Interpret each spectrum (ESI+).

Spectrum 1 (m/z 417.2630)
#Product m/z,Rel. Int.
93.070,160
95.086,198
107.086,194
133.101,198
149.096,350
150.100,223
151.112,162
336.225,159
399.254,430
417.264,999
The ion is C25H37O5+. (p = 0.99). RT = 10.4 min

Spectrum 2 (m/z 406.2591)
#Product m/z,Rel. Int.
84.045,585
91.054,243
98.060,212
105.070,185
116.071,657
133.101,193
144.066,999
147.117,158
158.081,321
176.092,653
The ion is C23H36NO5+. (p = 1.00). RT = 10.3 min

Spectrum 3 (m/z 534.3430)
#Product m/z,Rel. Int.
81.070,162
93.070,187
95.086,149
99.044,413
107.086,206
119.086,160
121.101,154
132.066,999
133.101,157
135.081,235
The ion is C30H48NO7+. (p = 0.97). RT = 9.8 min

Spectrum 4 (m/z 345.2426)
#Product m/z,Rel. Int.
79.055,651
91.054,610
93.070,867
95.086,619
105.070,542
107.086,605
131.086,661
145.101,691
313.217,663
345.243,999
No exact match. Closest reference: Corticosterone, CC12CCC(=O)C=C1CCC1C2C(O)CC2(C)C(C(=O)CO)CCC12 ([M+H]+ 347.2217), shifted by -1.9793 (+CH2 -O). Likely C22H32O3, observed as [M+H]+. Treat the relationship as a lead only. RT = 10.8 min

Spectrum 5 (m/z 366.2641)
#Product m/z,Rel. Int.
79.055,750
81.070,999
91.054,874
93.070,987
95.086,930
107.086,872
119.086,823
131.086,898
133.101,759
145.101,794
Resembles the [M+NH4]+ spectrum of 7-hydroxy-1,4a-dimethyl-9-oxo-7-propan-2-yl-2,3,4,4b,5,6,10,10a-octahydrophenanthrene-1-carboxylic acid (CC(C)C1(O)C=C2C(=O)CC3C(C)(C(=O)O)CCCC3(C)C2CC1, m/z 352.2482); the precursor differs by +CH2. Likely C21H32O4, observed as [M+NH4]+. The formula is firmer than the structure. RT = 10.4 min

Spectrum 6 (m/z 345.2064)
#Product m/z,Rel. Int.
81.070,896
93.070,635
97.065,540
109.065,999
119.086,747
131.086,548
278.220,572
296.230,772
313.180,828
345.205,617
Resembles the [M+H]+ spectrum of 4-Androsten-11beta-ol-3,17-dione (CC12CC(O)C3C(CCC4=CC(=O)CCC43C)C1CCC2=O, m/z 303.1955); the precursor differs by +C2H2O. That gives C21H28O4 ([M+H]+). The scaffold is a hypothesis. RT = 10.5 min

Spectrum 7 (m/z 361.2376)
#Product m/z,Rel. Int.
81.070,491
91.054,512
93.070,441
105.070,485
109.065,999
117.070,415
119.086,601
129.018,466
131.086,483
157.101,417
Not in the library, but it fragments like Canrenoic acid (CC12CCC(=O)C=C1C=CC1C2CCC2(C)C1CCC2(O)CCC(=O)O) offset by +2.0157 = +H2. Formula C22H32O4, [M+H]+. The scaffold is a hypothesis. RT = 10.4 min

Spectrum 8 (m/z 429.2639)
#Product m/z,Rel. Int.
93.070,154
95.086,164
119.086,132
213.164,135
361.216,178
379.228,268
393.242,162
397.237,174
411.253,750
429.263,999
The ion is C26H37O5+. (p = 0.91). RT = 10.8 min

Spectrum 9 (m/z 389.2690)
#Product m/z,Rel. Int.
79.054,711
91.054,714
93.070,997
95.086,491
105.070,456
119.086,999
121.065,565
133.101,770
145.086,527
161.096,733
Level 3: related to the [M+H]+ ion of Bufalin, CC12CCC(O)CC1CCC1C2CCC2(C)C(c3ccc(=O)oc3)CCC12O, with +H2 (+2.0157 Da). Ion C24H37O4+, neutral C24H36O4. Treat the relationship as a lead only. RT = 10.8 min

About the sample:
Source given for the study: Ocean Environmental Samples
MS platform: Q Exactive
Method: Q Exactive
Data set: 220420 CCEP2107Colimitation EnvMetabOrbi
